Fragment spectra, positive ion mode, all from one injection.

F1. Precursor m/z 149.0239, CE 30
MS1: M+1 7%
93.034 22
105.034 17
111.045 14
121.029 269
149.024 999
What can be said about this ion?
Composition C8H5O3+; not identified further. Possibly formed in the source. It comes off at 4.4 min.
Assigned peaks: 149.024 = C8H5O3+ precursor; 121.029 = C7H5O2+ (loss of CO); 105.034 = C7H5O+ (loss of CO2); 93.034 = C6H5O+ (loss of C2O2)

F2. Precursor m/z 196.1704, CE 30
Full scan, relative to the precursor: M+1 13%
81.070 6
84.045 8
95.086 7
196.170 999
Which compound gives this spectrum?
Composition C12H22NO+; not identified further. It comes off at 4.3 min.
Assigned peaks: 196.170 = C12H22NO+ precursor; 95.086 = C7H11+; 84.045 = C4H6NO+; 81.070 = C6H9+

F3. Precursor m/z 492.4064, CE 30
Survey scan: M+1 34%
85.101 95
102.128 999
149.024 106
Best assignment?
Ion formula probably C30H54NO4+. It comes off at 4.4 min.
Assigned peaks: 149.024 = C8H5O3+; 85.101 = C6H13+

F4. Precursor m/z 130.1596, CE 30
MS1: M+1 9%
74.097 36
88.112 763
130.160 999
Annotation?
Composition C8H20N+; not identified further. Likely class: Organonitrogen compounds. It comes off at 4.4 min.
Assigned peaks: 130.160 = C8H20N+ precursor; 88.112 = C5H14N+ (loss of C3H6); 74.097 = C4H12N+ (loss of C4H8)

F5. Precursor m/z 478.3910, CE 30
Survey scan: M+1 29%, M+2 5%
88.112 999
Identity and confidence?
Composition C29H52NO4+; not identified further. Likely class: Steroids and steroid derivatives. It comes off at 4.4 min.
Assigned peaks: 88.112 = C5H14N+

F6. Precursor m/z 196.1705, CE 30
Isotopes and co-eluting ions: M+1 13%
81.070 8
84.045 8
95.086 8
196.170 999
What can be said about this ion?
Composition C12H22NO+; not identified further. It comes off at 4.3 min.
Assigned peaks: 196.170 = C12H22NO+ precursor; 95.086 = C7H11+; 84.045 = C4H6NO+; 81.070 = C6H9+

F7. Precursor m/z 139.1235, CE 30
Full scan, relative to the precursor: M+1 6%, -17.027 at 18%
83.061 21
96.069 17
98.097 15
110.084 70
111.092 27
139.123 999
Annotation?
Composition C8H15N2+; not identified further. It comes off at 4.5 min.
Assigned peaks: 139.123 = C8H15N2+ precursor; 111.092 = C6H11N2+ (loss of C2H4); 98.097 = C6H12N+ (loss of C2H3N); 83.061 = C4H7N2+ (loss of C4H8)

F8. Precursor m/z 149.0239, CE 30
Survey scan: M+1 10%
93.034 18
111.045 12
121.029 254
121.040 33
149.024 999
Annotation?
Composition C8H5O3+; not identified further. Possibly formed in the source. It comes off at 4.3 min.
Assigned peaks: 149.024 = C8H5O3+ precursor; 121.029 = C7H5O2+ (loss of CO); 93.034 = C6H5O+ (loss of C2O2)

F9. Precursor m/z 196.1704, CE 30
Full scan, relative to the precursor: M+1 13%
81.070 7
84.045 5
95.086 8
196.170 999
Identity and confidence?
Composition C12H22NO+; not identified further. It comes off at 4.5 min.
Assigned peaks: 196.170 = C12H22NO+ precursor; 95.086 = C7H11+; 84.045 = C4H6NO+; 81.070 = C6H9+

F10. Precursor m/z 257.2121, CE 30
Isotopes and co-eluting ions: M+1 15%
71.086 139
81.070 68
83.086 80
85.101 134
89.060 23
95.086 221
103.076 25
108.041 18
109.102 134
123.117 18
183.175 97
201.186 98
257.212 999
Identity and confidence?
Composition C15H29O3+; not identified further. It comes off at 4.4 min.
Assigned peaks: 257.212 = C15H29O3+ precursor; 201.186 = C12H25O2+ (loss of C3H4O); 183.175 = C12H23O+ (loss of C3H6O2); 123.117 = C9H15+; 109.102 = C8H13+; 103.076 = C5H11O2+; 95.086 = C7H11+; 85.101 = C6H13+; 83.086 = C6H11+; 81.070 = C6H9+; 71.086 = C5H11+

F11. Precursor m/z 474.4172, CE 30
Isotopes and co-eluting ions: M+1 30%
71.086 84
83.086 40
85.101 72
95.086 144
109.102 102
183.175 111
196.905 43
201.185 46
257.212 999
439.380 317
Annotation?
Head-group and chain ions give diacylglycerol: DG 12:0_12:0, C27H52O5, [M+NH4]+. It comes off at 4.3 min.
Assigned peaks: 439.380 = C27H51O4+ (loss of H2O + NH3); 257.212 = C15H29O3+; 201.185 = C12H25O2+; 183.175 = C12H23O+; 109.102 = C8H13+; 95.086 = C7H11+; 85.101 = C6H13+; 83.086 = C6H11+; 71.086 = C5H11+

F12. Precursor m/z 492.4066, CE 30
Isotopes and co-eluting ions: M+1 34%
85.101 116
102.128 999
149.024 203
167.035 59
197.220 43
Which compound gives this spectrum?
Ion formula probably C30H54NO4+. It comes off at 4.5 min.
Assigned peaks: 167.035 = C8H7O4+; 149.024 = C8H5O3+; 85.101 = C6H13+

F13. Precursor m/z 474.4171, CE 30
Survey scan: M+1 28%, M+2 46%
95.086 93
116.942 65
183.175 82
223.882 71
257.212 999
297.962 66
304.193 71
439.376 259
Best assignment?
C27H56NO5+; most likely C27H52O5 as [M+NH4]+. No structure assigned. Likely class: Glycerolipids. It comes off at 4.4 min.
Assigned peaks: 257.212 = C15H29O3+; 183.175 = C12H23O+; 95.086 = C7H11+

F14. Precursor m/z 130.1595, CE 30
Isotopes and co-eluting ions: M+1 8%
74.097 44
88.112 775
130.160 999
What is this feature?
Composition C8H20N+; not identified further. Likely class: Organonitrogen compounds. It comes off at 4.4 min.
Assigned peaks: 130.160 = C8H20N+ precursor; 88.112 = C5H14N+ (loss of C3H6); 74.097 = C4H12N+ (loss of C4H8)

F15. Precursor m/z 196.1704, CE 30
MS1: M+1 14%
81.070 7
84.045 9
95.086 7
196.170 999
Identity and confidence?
Composition C12H22NO+; not identified further. It comes off at 4.4 min.
Assigned peaks: 196.170 = C12H22NO+ precursor; 95.086 = C7H11+; 84.045 = C4H6NO+; 81.070 = C6H9+

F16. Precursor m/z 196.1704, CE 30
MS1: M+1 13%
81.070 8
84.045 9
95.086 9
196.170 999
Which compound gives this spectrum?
Composition C12H22NO+; not identified further. It comes off at 4.5 min.
Assigned peaks: 196.170 = C12H22NO+ precursor; 95.086 = C7H11+; 84.045 = C4H6NO+; 81.070 = C6H9+

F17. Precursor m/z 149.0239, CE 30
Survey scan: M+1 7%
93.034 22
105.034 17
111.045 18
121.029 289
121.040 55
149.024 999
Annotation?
Composition C8H5O3+; not identified further. Possibly formed in the source. It comes off at 4.5 min.
Assigned peaks: 149.024 = C8H5O3+ precursor; 121.029 = C7H5O2+ (loss of CO); 105.034 = C7H5O+ (loss of CO2); 93.034 = C6H5O+ (loss of C2O2)

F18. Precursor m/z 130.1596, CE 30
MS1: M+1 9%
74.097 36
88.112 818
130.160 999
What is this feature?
Composition C8H20N+; not identified further. Likely class: Organonitrogen compounds. It comes off at 4.4 min.
Assigned peaks: 130.160 = C8H20N+ precursor; 88.112 = C5H14N+ (loss of C3H6); 74.097 = C4H12N+ (loss of C4H8)

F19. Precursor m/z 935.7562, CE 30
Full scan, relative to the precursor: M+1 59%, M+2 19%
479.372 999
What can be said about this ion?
Ion formula probably C54H104NaO10+. It comes off at 4.4 min.
Assigned peaks: 479.372 = C27H52NaO5+

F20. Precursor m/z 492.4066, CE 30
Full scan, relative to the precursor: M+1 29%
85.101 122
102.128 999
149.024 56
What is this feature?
Ion formula probably C30H54NO4+. It comes off at 4.3 min.
Assigned peaks: 149.024 = C8H5O3+; 85.101 = C6H13+

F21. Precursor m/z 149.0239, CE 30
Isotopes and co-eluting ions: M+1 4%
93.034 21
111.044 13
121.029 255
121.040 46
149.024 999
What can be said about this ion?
Composition C8H5O3+; not identified further. Possibly formed in the source. It comes off at 4.4 min.
Assigned peaks: 149.024 = C8H5O3+ precursor; 121.029 = C7H5O2+ (loss of CO); 93.034 = C6H5O+ (loss of C2O2)

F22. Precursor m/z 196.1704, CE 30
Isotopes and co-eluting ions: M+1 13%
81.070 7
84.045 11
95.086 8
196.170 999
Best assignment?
Composition C12H22NO+; not identified further. It comes off at 4.4 min.
Assigned peaks: 196.170 = C12H22NO+ precursor; 95.086 = C7H11+; 84.045 = C4H6NO+; 81.070 = C6H9+

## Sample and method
Source: Homo sapiens
Instrument: Thermo Q Exactive Plus Orbitrap
Material: jejunum lumen supernatant
Time: time point 7
Method: CSH, positive mode
This injection: factor: Time point 7
Data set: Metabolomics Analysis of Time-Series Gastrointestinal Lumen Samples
